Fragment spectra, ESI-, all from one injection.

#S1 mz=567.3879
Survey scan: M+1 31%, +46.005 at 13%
125.096 5 C8H13O-
132.982 4
139.112 6 C9H15O-
167.107 14 C10H15O2-
185.117 28 C10H17O3-
211.097 7 C11H15O4-
227.851 4
229.107 5 C11H17O5-
281.247 36 C18H33O2-
285.133 10 C14H21O6-
303.143 12 C14H23O7-
475.339 4 C29H47O5- loss of C3H8O3
532.297 5
567.388 100 C32H55O8- (precursor)
Interpretation: Ion formula C32H55O8-; adduct and structure open. RT = 2.3 min Collision energy 35.

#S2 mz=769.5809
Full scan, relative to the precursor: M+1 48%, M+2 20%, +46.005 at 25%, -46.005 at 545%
111.081 39 C7H11O-
173.081 13 C8H13O4-
229.107 5 C11H17O5-
247.117 8 C11H19O6-
255.231 40 C16H31O2-
485.346 45 C27H49O7-
705.498 5
723.574 100 C43H79O8- loss of CH2O2
Interpretation: Ion formula C44H81O10-; adduct and structure open. Likely class: Glycerolipids. RT = 8.1 min Collision energy 35.

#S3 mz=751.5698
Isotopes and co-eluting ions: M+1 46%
97.065 3 C6H9O-
125.096 35 C8H13O-
187.096 14 C9H15O4-
227.200 6 C14H27O2-
243.122 7 C12H19O5-
255.231 21 C16H31O2-
261.133 7 C12H21O6-
269.210 20 C16H29O3-
297.241 5 C18H33O3-
415.784 3
471.330 5 C26H47O7-
499.361 16 C28H51O7-
513.341 9 C28H49O8-
751.569 100 C44H79O9- (precursor)
Interpretation: Ion C44H79O9-, likely [M-H]- of C44H80O9; structure open. RT = 4.2 min Collision energy 35.

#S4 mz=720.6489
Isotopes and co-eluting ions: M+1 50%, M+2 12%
390.374 10 C26H48NO-
418.407 29 C28H52NO-
626.624 5 C43H80NO- loss of C2H6O4
628.525 10
644.637 6 C43H82NO2- loss of C2H4O3
674.573 9
674.648 100 C44H84NO3- loss of CH2O2
Interpretation: Ion formula C45H86NO5-; adduct and structure open. RT = 10.4 min Collision energy 35.

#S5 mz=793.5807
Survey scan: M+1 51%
97.065 7 C6H9O-
125.096 100 C8H13O-
187.096 56 C9H15O4-
243.122 20 C12H19O5-
255.231 85 C16H31O2-
261.133 22 C12H21O6-
267.194 6 C16H27O3-
293.211 66 C18H29O3-
295.226 4 C18H31O3-
499.362 64 C28H51O7-
537.341 35 C30H49O8-
775.571 15 C46H79O9- loss of H2O
793.580 10 C46H81O10- (precursor)
Interpretation: Ion formula C46H81O10-; adduct and structure open. Likely class: Glycerolipids. RT = 4.3 min Collision energy 35.

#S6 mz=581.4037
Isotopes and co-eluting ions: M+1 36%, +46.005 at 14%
99.008 11 C4H3O3-
106.933 5
137.832 4
142.935 4
163.113 5 C11H15O-
181.122 8 C11H17O2-
207.101 12 C12H15O3-
225.112 49 C12H17O4-
243.123 15 C12H19O5-
281.247 34 C18H33O2-
299.150 5 C15H23O6-
317.159 13 C15H25O7-
543.174 5
581.404 100 C33H57O8- (precursor)
Interpretation: Ion C33H57O8-, likely [M-H]- of C33H58O8; structure open. RT = 2.4 min Collision energy 35.

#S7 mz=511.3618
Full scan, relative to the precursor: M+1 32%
111.081 70 C7H11O-
173.081 33 C8H13O4-
225.999 4
229.107 21 C11H17O5-
247.117 23 C11H19O6-
281.247 100 C18H33O2-
315.061 8
333.072 27
465.168 17
511.362 81 C29H51O7- (precursor)
Interpretation: Ion formula C29H51O7-; adduct and structure open. Likely class: Glycerolipids. RT = 2.6 min Collision energy 35.

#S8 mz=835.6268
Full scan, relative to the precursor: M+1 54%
125.096 3 C8H13O-
155.107 11 C9H15O2-
163.112 2 C11H15O-
217.107 3 C10H17O5-
225.113 2 C12H17O4-
255.232 12 C16H31O2-
273.132 3 C13H21O6-
281.247 13 C18H33O2-
291.143 2 C13H23O7-
297.242 15 C18H33O3-
555.388 8 C31H55O8-
571.384 6 C31H55O9-
699.559 3 C44H75O6-
835.626 100 C49H87O10- (precursor)
Interpretation: Ion formula C49H87O10-; adduct and structure open. RT = 3.7 min Collision energy 35.

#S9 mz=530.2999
84.009 17 C3H2NO2-
106.950 7
219.147 12
255.232 100 C16H31O2-
366.691 8
378.936 8
447.050 9
480.308 87
Interpretation: Ion formula C24H50ClNO7P-; adduct and structure open. Likely class: Glycerophospholipids. RT = 2.4 min Collision energy 35.

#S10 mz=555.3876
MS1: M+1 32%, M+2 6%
153.091 4 C9H13O2-
155.107 17 C9H15O2-
171.102 12 C9H15O3-
181.123 3 C11H17O2-
199.096 10 C10H15O4-
199.133 4 C11H19O3-
217.107 14 C10H17O5-
225.112 7 C12H17O4-
243.122 3 C12H19O5-
255.231 10 C16H31O2-
273.133 10 C13H21O6-
281.247 33 C18H33O2-
291.143 8 C13H23O7-
555.388 100 C31H55O8- (precursor)
Interpretation: Ion formula C31H55O8-; adduct and structure open. RT = 2.2 min Collision energy 35.

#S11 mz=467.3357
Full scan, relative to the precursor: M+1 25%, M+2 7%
88.965 9
89.003 8
94.103 8
141.091 98 C8H13O2-
149.178 8
167.070 10 C9H11O3-
167.790 8
185.081 16 C9H13O4-
190.943 8
279.232 13 C18H31O2-
281.247 100 C18H33O2-
338.832 8
424.936 10
467.336 9 C27H47O6- (precursor)
Interpretation: Ion C27H47O6-, likely [M-H]- of C27H48O6; structure open. RT = 2.4 min Collision energy 35.

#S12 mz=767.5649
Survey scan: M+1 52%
125.096 100 C8H13O-
187.096 52 C9H15O4-
243.122 13 C12H19O5-
255.232 68 C16H31O2-
261.132 18 C12H21O6-
267.195 61 C16H27O3-
295.226 9 C18H31O3-
421.720 8
471.330 9 C26H47O7-
489.774 8
499.362 46 C28H51O7-
511.326 22 C28H47O8-
749.555 12 C44H77O9- loss of H2O
767.566 9 C44H79O10- (precursor)
Interpretation: Ion formula C44H79O10-; adduct and structure open. RT = 4.0 min Collision energy 35.

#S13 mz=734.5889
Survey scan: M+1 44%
112.985 100 C2H2NaO4-
628.521 18 C38H71NNaO4-
632.251 4
688.579 28 C41H79NNaO5- loss of CH2O2
Interpretation: Ion formula C42H81NNaO7-; adduct and structure open. This ion alone may not settle the call. RT = 9.9 min Collision energy 35.

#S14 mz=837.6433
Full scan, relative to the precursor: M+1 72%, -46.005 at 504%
125.096 56 C8H13O-
187.096 15 C9H15O4-
243.122 5 C12H19O5-
255.231 6 C16H31O2-
261.133 9 C12H21O6-
281.247 26 C18H33O2-
283.263 25 C18H35O2-
309.278 7 C20H37O2-
499.363 5 C28H51O7-
525.378 21 C30H53O7-
527.393 18 C30H55O7-
553.408 5 C32H57O7-
701.560 13 C40H77O9-
791.637 100 C48H87O8- loss of CH2O2
Interpretation: Ion formula C49H89O10-; adduct and structure open. Likely class: Glycerolipids. RT = 9.0 min Collision energy 35.

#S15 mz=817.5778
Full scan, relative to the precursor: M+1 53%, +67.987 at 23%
111.081 22 C7H11O-
173.081 10 C8H13O4-
229.106 10
255.232 22 C16H31O2-
279.231 9
280.235 10
281.247 38
282.250 11
485.346 13
511.362 10
519.761 7
749.589 12
757.589 18
817.579 100 C46H82NaO10- (precursor)
Interpretation: Ion C46H82NaO10-, likely [M-H+HCOONa]- of C45H82O8; structure open. This ion alone may not settle the call. RT = 8.2 min Collision energy 35.

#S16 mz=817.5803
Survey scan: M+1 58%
125.096 69 C8H13O-
187.096 34 C9H15O4-
243.123 14 C12H19O5-
255.232 13 C16H31O2-
261.133 19 C12H21O6-
279.231 21 C18H31O2-
281.247 58 C18H33O2-
291.195 10 C18H27O3-
293.211 44 C18H29O3-
523.361 14 C30H51O7-
525.377 30 C30H53O7-
553.336 13 C30H49O9-
717.494 32 C42H69O9-
817.580 100 C48H81O10- (precursor)
Interpretation: Ion formula C48H81O10-; adduct and structure open. RT = 3.7 min Collision energy 35.

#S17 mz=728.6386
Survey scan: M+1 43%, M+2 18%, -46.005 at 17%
162.953 4
255.233 5 C16H31O2-
337.348 13 C23H45O-
383.354 10 C24H47O3-
426.396 4 C26H52NO3-
438.398 4 C27H52NO3-
682.638 100 C42H84NO5- loss of CH2O2
Interpretation: Ion formula C43H86NO7-; adduct and structure open. Likely class: Sphingolipids. RT = 9.9 min Collision energy 35.

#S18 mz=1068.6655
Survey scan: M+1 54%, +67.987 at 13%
221.065 7 C8H13O7-
536.501 5
698.555 7 C40H76NO8-
1022.658 100 C52H96NO18- loss of CH2O2
Interpretation: Ion formula C53H98NO20-; adduct and structure open. Likely class: Sphingolipids. RT = 6.1 min Collision energy 35.

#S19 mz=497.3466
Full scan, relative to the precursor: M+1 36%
97.065 7 C6H9O-
125.097 86 C8H13O-
187.097 46 C9H15O4-
243.123 24 C12H19O5-
253.216 100 C16H29O2-
261.133 33 C12H21O6-
497.347 87 C28H49O7- (precursor)
Interpretation: Ion formula C28H49O7-; adduct and structure open. Likely class: Glycerolipids. RT = 2.3 min Collision energy 35.

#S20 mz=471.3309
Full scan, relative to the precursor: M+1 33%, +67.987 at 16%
104.955 7
125.096 100 C8H13O-
139.006 24
146.044 9
187.097 68 C9H15O4-
208.004 7
227.200 96 C14H27O2-
243.122 29 C12H19O5-
261.133 34 C12H21O6-
430.339 8
471.331 81 C26H47O7- (precursor)
Interpretation: Ion formula C26H47O7-; adduct and structure open. Likely class: Glycerolipids. RT = 2.3 min Collision energy 35.

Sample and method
Species: Homo sapiens
Acquired on: Obitrap ID-X Tribrid
Study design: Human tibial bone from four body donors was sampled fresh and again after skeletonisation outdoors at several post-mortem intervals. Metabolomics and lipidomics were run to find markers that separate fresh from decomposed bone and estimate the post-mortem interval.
This injection: material: tibial bone; time: 2-10 days (fresh, pre-placement); clinical group: deceased body donor; method: HILIC, negative ESI, metabolomics; decomposition stage: Fresh
Data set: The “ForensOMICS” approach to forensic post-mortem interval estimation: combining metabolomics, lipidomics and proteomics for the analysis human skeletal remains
